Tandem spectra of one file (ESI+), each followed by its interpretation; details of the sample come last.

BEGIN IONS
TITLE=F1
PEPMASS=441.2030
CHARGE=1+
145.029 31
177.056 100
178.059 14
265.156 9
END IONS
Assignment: [M+H]+ of Diferuloyl putrescine (C24H28N2O6); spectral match. COc1cc(C=CC(=O)NCCCCNC(=O)C=Cc2ccc(O)c(OC)c2)ccc1O. Class: Phenols. RT = 259 s.
Fragment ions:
145.029: C9H5O2+
177.056: C10H9O3+ feruloyl acylium
265.156: C14H21N2O3+ from *NCCCCNC(=O)C=Cc1ccc(O)c(OC)c1

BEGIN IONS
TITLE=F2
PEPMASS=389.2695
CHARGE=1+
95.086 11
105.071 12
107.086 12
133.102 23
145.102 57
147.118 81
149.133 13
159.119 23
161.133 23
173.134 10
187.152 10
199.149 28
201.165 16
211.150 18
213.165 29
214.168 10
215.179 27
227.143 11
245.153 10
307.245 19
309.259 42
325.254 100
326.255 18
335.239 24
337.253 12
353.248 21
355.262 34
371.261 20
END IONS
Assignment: Ion formula C24H37O4+; adduct and structure open. Likely class: Steroids and steroid derivatives. Confidence 1.00. RT = 361 s.
Fragment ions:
95.086: C7H11+
105.071: C8H9+
107.086: C8H11+
133.102: C10H13+
145.102: C11H13+
147.118: C11H15+
149.133: C11H17+
159.119: C12H15+
161.133: C12H17+
173.134: C13H17+
199.149: C15H19+
201.165: C15H21+
211.150: C16H19+
213.165: C16H21+
227.143: C16H19O+
245.153: C16H21O2+
307.245: C23H31+
309.259: C23H33+
325.254: C23H33O+
335.239: C24H31O+
353.248: C24H33O2+
371.261: C24H35O3+

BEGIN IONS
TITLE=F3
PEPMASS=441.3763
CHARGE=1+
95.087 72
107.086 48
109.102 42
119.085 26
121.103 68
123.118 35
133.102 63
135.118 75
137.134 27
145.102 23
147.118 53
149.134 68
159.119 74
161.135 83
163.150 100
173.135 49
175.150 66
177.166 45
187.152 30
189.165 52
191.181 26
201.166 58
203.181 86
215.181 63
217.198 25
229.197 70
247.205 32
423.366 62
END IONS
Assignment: Neutral formula C30H48O2 ([M+H]+); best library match Soyaspongenol C, SMILES CC12C=CC(C)(C)CC1C1=CCC3C4(C)CCC(O)C(C)(CO)C4CCC3(C)C1(C)CC2. RT = 447 s.
Fragment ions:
95.087: C7H11+
107.086: C8H11+
109.102: C8H13+
119.085: C9H11+
121.103: C9H13+
123.118: C9H15+
133.102: C10H13+
135.118: C10H15+
137.134: C10H17+
145.102: C11H13+
147.118: C11H15+
149.134: C11H17+
163.150: C12H19+
175.150: C13H19+
189.165: C14H21+
191.181: C14H23+
201.166: C15H21+
203.181: C15H23+
215.181: C16H23+
217.198: C16H25+
229.197: C17H25+
247.205: C17H27O+
423.366: C30H47O+

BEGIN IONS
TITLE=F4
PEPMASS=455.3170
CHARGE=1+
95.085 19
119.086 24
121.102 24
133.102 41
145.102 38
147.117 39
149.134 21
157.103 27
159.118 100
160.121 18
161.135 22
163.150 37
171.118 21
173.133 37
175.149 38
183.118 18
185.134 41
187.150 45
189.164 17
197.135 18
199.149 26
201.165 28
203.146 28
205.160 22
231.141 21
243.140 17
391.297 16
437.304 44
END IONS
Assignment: Ion formula C29H43O4+; adduct and structure open. Confidence 0.99. RT = 323 s.
Fragment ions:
95.085: C7H11+
119.086: C9H11+
121.102: C9H13+
133.102: C10H13+
145.102: C11H13+
147.117: C11H15+
149.134: C11H17+
157.103: C12H13+
159.118: C12H15+
163.150: C12H19+
171.118: C13H15+
173.133: C13H17+
175.149: C13H19+
183.118: C14H15+
185.134: C14H17+
187.150: C14H19+
189.164: C14H21+
197.135: C15H17+
199.149: C15H19+
201.165: C15H21+
205.160: C14H21O+
243.140: C16H19O2+
437.304: C29H41O3+

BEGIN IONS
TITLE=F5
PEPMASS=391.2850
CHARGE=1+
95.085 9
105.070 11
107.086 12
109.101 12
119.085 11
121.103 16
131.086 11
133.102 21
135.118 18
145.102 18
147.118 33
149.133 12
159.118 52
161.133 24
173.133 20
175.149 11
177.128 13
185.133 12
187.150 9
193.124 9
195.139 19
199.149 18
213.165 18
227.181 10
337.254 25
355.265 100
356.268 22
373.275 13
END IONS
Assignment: Ion C24H39O4+, likely [M+H]+ of C24H38O4; structure open. Likely class: Steroids and steroid derivatives. Confidence 0.81. RT = 304 s.
Candidates, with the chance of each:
CC(CCC(=O)O)C1CCC2C3CC(=O)C4CC(O)CCC4(C)C3CCC12C as [M+H]+, p=0.16
3beta,7beta-Dihydroxychol-5-en-24-oic Acid, CC(CCC(=O)O)C1CCC2C3C(O)C=C4CC(O)CCC4(C)C3CCC12C as [M+H]+, p=0.06
Muricholic acid, CC(CCC(=O)O)C1CCC2C3C(O)C(O)C4CC(O)CCC4(C)C3CCC12C as [M+H-H2O]+, p=0.04
12alpha-hydroxy-3-oxo-5beta-cholan-24-oate, CC(CCC(=O)O)C1CCC2C3CCC4CC(=O)CCC4(C)C3CC(O)C12C as [M+H]+, p=0.04
something else, p=0.70
Fragment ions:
95.085: C7H11+
105.070: C8H9+
107.086: C8H11+
109.101: C8H13+
119.085: C9H11+
121.103: C9H13+
131.086: C10H11+
133.102: C10H13+
135.118: C10H15+
145.102: C11H13+
147.118: C11H15+
149.133: C11H17+
159.118: C12H15+
161.133: C12H17+
173.133: C13H17+
175.149: C13H19+
177.128: C12H17O+
185.133: C14H17+
187.150: C14H19+
193.124: C12H17O2+
195.139: C12H19O2+
199.149: C15H19+
213.165: C16H21+
227.181: C17H23+
337.254: C24H33O+
355.265: C24H35O2+
373.275: C24H37O3+

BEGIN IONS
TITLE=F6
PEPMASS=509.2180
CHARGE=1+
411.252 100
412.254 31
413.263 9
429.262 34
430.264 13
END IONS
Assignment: Ion C24H38NaO8S+, likely [M+Na]+ of C24H38O8S; structure open. Likely class: Steroids and steroid derivatives. Confidence 0.99. RT = 289 s.
Candidates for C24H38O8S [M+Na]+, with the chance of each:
CC(CCC(=O)O)C1CCC2C3C(O)CC4CC(OS(=O)(=O)O)CCC4(C)C3CC(=O)C12C (in silico), p=0.13
CC(CCC(=O)O)C1CCC2C3C(OS(=O)(=O)O)CC4CC(=O)CCC4(C)C3CC(O)C12C, p=0.13
CC(CCC(=O)O)C1CCC2C3C(=O)CC4CC(O)CCC4(C)C3CC(OS(=O)(=O)O)C12C (in silico), p=0.03
something else, p=0.71
Fragment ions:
411.252: C24H36NaO4+
429.262: C24H38NaO5+

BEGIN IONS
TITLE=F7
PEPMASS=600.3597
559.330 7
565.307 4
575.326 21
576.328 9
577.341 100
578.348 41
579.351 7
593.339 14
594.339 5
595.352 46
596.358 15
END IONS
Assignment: Unassigned. RT = 396 s

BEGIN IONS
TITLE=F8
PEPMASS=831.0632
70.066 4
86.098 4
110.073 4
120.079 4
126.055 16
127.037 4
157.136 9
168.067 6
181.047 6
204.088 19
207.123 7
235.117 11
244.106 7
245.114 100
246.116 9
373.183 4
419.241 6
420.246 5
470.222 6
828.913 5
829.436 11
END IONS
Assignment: No confident match or formula. RT = 236 s

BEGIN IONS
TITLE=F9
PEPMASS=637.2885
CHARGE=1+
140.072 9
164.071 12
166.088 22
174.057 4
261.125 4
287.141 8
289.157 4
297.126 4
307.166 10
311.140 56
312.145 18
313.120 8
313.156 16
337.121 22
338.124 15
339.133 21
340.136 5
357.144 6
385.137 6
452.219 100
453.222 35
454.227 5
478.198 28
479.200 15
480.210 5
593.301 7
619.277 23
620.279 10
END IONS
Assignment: Ion C33H41N4O9+, likely [M+H]+ of C33H40N4O9; structure open. Confidence 0.94. RT = 225 s.
Candidates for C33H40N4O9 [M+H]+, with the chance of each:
CC1=C(CCC(=O)O)C(=Cc2[nH]c(CC3NC(=O)C(C(O)CO)=C3C)c(C)c2CCC(=O)O)N=C1C=C1NC(=O)C(C)=C1CCO (in silico), p=0.06
Cc1c(C=O)[nH]c(Cc2[nH]c3c(c2C)C(=O)C(C(=O)O)C3c2[nH]c(CC3NC(=O)C(CO)C3C)c(C)c2CCC(=O)O)c1CCO (in silico), p=0.04
something else, p=0.90
Fragment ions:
140.072: C7H10NO2+
164.071: C9H10NO2+
166.088: C9H12NO2+
174.057: C10H8NO2+
261.125: C14H17N2O3+
287.141: C16H19N2O3+
289.157: C16H21N2O3+
297.126: C17H17N2O3+
307.166: C16H23N2O4+
311.140: C18H19N2O3+
313.120: C17H17N2O4+
313.156: C18H21N2O3+
337.121: C19H17N2O4+
385.137: C15H21N4O8+
452.219: C25H30N3O5+
478.198: C26H28N3O6+
479.200: C30H27N2O4+
593.301: C32H41N4O7+
619.277: C33H39N4O8+

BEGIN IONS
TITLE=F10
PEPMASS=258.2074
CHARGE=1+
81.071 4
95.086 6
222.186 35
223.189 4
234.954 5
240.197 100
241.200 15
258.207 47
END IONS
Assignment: Ion C14H28NO3+, likely [M+H]+ of C14H27NO3; structure open. Confidence 0.93. RT = 200 s.
Candidates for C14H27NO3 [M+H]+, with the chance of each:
CC1NC(CCCCCCCC(=O)O)CCC1O, p=0.21
something else, p=0.79
Fragment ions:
81.071: C6H9+
95.086: C7H11+
222.186: C14H24NO+
240.197: C14H26NO2+
258.207: C14H28NO3+ (precursor)

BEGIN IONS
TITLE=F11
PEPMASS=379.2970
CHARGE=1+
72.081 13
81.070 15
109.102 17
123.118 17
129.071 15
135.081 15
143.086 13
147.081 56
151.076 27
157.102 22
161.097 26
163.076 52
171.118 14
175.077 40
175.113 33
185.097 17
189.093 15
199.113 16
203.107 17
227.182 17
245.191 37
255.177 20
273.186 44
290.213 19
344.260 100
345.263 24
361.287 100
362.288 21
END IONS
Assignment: Ion formula probably C22H39N2O3+. Confidence 0.54. RT = 307 s.
Fragment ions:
72.081: C4H10N+
81.070: C6H9+
109.102: C8H13+
123.118: C9H15+
129.071: C10H9+
135.081: C9H11O+
143.086: C11H11+
147.081: C10H11O+
151.076: C9H11O2+
157.102: C12H13+
161.097: C11H13O+
163.076: C10H11O2+
171.118: C13H15+
175.077: C11H11O2+
175.113: C12H15O+
185.097: C13H13O+
189.093: C12H13O2+
199.113: C14H15O+
203.107: C13H15O2+
245.191: C17H25O+
290.213: C18H28NO2+
344.260: C22H34NO2+
361.287: C22H37N2O2+

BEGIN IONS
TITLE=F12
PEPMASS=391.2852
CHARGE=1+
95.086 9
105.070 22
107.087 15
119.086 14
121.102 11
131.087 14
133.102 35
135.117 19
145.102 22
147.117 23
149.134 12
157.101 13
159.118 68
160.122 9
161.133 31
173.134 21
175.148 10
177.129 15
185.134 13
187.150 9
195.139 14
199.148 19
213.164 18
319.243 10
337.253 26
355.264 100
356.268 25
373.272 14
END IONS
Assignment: Ion formula C24H39O4+; adduct and structure open. Likely class: Steroids and steroid derivatives. Confidence 1.00. RT = 313 s.
Fragment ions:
95.086: C7H11+
105.070: C8H9+
107.087: C8H11+
119.086: C9H11+
121.102: C9H13+
131.087: C10H11+
133.102: C10H13+
135.117: C10H15+
145.102: C11H13+
147.117: C11H15+
149.134: C11H17+
157.101: C12H13+
159.118: C12H15+
161.133: C12H17+
173.134: C13H17+
175.148: C13H19+
177.129: C12H17O+
185.134: C14H17+
187.150: C14H19+
195.139: C12H19O2+
199.148: C15H19+
213.164: C16H21+
319.243: C24H31+
337.253: C24H33O+
355.264: C24H35O2+

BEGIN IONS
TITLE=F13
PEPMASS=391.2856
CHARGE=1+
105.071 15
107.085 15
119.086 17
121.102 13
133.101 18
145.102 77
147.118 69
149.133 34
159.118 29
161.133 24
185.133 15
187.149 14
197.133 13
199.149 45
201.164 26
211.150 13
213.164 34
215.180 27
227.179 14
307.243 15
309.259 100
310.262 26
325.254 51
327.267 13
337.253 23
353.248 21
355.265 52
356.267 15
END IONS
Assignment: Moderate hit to 12-Ketolithocholic acid, CC(CCC(=O)O)C1CCC2C3CCC4CC(O)CCC4(C)C3CC(=O)C12C; C24H38O4 as [M+H]+. The formula is firmer than the structure. (Lipids and lipid-like molecules > Steroids and steroid derivatives). RT = 359 s.
Fragment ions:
105.071: C8H9+
107.085: C8H11+
119.086: C9H11+
121.102: C9H13+
133.101: C10H13+
145.102: C11H13+
147.118: C11H15+
149.133: C11H17+
159.118: C12H15+
161.133: C12H17+
185.133: C14H17+
187.149: C14H19+
199.149: C15H19+
201.164: C15H21+
213.164: C16H21+
215.180: C16H23+
227.179: C17H23+
309.259: C23H33+
327.267: C23H35O+
337.253: C24H33O+
355.265: C24H35O2+

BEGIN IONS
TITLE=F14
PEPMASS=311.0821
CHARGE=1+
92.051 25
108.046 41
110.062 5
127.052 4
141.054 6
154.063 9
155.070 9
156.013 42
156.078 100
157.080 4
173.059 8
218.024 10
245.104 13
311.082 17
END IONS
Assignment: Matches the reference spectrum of Sulfadimethoxine. Formula C12H14N4O4S, ion [M+H]+, structure COc1cc(NS(=O)(=O)c2ccc(N)cc2)nc(OC)n1. Ambiguous: Sulfadoxine (COc1ncnc(NS(=O)(=O)c2ccc(N)cc2)c1OC) fits too. Belongs to Benzene and substituted derivatives. RT = 254 s.
Fragment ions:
92.051: C6H6N+
108.046: C6H6NO+
127.052: C5H7N2O2+
154.063: C6H8N3O2+
155.070: C8H11O3+
156.013: C6H6NO2S+
156.078: C6H10N3O2+
218.024: C6H8N3O4S+
245.104: C12H13N4O2+
311.082: C12H15N4O4S+ (precursor)

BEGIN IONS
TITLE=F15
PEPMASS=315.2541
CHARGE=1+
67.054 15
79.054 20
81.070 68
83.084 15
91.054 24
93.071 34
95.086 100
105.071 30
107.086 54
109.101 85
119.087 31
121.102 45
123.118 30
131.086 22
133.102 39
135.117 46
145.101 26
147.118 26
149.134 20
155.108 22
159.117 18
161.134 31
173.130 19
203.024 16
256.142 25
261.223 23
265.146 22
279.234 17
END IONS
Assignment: Ion C18H35O4+, likely [M+H]+ of C18H34O4; structure open. Confidence 0.86. RT = 351 s.
Candidates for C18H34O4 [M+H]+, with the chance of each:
18-hydroxy-(9,10)-epoxy-octadecanoate, O=C(O)CCCCCCCC1OC1CCCCCCCCO, p=0.11
something else, p=0.89
Fragment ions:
67.054: C5H7+
79.054: C6H7+
81.070: C6H9+
91.054: C7H7+
93.071: C7H9+
95.086: C7H11+
105.071: C8H9+
107.086: C8H11+
109.101: C8H13+
119.087: C9H11+
121.102: C9H13+
123.118: C9H15+
131.086: C10H11+
133.102: C10H13+
135.117: C10H15+
145.101: C11H13+
147.118: C11H15+
149.134: C11H17+
155.108: C9H15O2+
159.117: C12H15+
161.134: C12H17+
261.223: C18H29O+
279.234: C18H31O2+

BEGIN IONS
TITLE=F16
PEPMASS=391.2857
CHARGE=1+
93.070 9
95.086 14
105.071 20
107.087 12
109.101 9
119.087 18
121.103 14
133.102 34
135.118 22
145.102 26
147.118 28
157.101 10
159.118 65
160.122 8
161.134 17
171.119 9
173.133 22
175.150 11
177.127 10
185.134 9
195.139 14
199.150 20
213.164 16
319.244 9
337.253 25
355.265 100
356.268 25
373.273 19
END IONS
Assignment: Ion formula C24H39O4+; adduct and structure open. Likely class: Steroids and steroid derivatives. Confidence 1.00. RT = 315 s.
Fragment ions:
93.070: C7H9+
95.086: C7H11+
105.071: C8H9+
107.087: C8H11+
109.101: C8H13+
119.087: C9H11+
121.103: C9H13+
133.102: C10H13+
135.118: C10H15+
145.102: C11H13+
147.118: C11H15+
157.101: C12H13+
159.118: C12H15+
161.134: C12H17+
171.119: C13H15+
173.133: C13H17+
175.150: C13H19+
177.127: C12H17O+
185.134: C14H17+
195.139: C12H19O2+
199.150: C15H19+
213.164: C16H21+
319.244: C24H31+
337.253: C24H33O+
355.265: C24H35O2+
373.273: C24H37O3+

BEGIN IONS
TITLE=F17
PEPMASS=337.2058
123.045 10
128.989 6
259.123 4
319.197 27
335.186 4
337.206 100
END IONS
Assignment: No annotation. RT = 418 s

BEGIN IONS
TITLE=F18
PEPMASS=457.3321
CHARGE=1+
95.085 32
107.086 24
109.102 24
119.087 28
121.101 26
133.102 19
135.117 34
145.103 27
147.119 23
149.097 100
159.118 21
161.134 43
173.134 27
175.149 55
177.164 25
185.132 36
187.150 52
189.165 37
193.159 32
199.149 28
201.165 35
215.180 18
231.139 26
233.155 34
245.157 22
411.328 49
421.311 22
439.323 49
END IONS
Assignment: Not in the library, but it fragments like Betulonic acid (C=C(C)C1CCC2(C(=O)O)CCC3(C)C(CCC4C5(C)CCC(=O)C(C)(C)C5CCC43C)C12) offset by +1.9793 = +O -CH2. That gives C29H44O4 ([M+H]+). The formula is firmer than the structure. RT = 392 s.
Fragment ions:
95.085: C7H11+
107.086: C8H11+
109.102: C8H13+
119.087: C9H11+
121.101: C9H13+
133.102: C10H13+
135.117: C10H15+
145.103: C11H13+
147.119: C11H15+
149.097: C10H13O+
159.118: C12H15+
161.134: C12H17+
173.134: C13H17+
175.149: C13H19+
177.164: C13H21+
185.132: C14H17+
187.150: C14H19+
189.165: C14H21+
193.159: C13H21O+
199.149: C15H19+
201.165: C15H21+
215.180: C16H23+
233.155: C15H21O2+
411.328: C28H43O2+
439.323: C29H43O3+

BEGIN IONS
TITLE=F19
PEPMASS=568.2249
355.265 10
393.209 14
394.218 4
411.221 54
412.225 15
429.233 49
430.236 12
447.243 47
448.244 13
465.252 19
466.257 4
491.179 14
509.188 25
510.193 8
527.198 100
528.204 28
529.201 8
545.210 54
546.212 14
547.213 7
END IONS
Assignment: No annotation. RT = 297 s

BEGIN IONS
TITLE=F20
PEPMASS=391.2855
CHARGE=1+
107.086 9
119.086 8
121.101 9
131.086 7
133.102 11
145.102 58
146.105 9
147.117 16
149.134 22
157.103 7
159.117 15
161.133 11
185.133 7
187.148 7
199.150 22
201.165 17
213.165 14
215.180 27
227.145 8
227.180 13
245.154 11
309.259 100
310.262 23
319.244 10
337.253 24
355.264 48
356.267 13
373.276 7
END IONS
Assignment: [M+H]+ of 12-Ketolithocholic acid (C24H38O4); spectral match. CC(CCC(=O)O)C1CCC2C3CCC4CC(O)CCC4(C)C3CC(=O)C12C. (Steroids and steroid derivatives). RT = 356 s.
Fragment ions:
107.086: C8H11+
119.086: C9H11+
121.101: C9H13+
131.086: C10H11+
133.102: C10H13+
145.102: C11H13+
147.117: C11H15+
149.134: C11H17+
157.103: C12H13+
159.117: C12H15+
161.133: C12H17+
185.133: C14H17+
187.148: C14H19+
199.150: C15H19+
201.165: C15H21+
213.165: C16H21+
215.180: C16H23+
227.180: C17H23+
245.154: C16H21O2+
309.259: C23H33+
319.244: C24H31+
337.253: C24H33O+
355.264: C24H35O2+
373.276: C24H37O3+

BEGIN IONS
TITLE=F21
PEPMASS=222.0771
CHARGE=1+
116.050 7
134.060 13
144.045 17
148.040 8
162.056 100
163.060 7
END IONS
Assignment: Ion C11H12NO4+, likely [M+H]+ of C11H11NO4; structure open. Likely class: Indoles and derivatives. Confidence 0.99. RT = 210 s.
Candidates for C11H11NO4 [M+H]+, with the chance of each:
Methyl 5-hydroxyoxindole-3-acetate, COC(=O)CC1C(=O)Nc2ccc(O)cc21, p=0.11
3,5-dihydroxy-3-(2-oxopropyl)-1H-indol-2-one, CC(=O)CC1(O)C(=O)Nc2ccc(O)cc21, p=0.05
something else, p=0.84
Fragment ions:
116.050: C8H6N+
134.060: C8H8NO+
144.045: C9H6NO+
148.040: C8H6NO2+
162.056: C9H8NO2+

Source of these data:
Sample origin: Mus musculus
MS platform: maXis
Preparation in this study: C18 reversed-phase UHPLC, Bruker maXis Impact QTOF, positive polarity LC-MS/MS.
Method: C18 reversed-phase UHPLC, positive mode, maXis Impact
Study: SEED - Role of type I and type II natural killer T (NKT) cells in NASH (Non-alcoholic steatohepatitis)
Keywords: metabolomics, Non-alcoholic steatohepatitis
Repository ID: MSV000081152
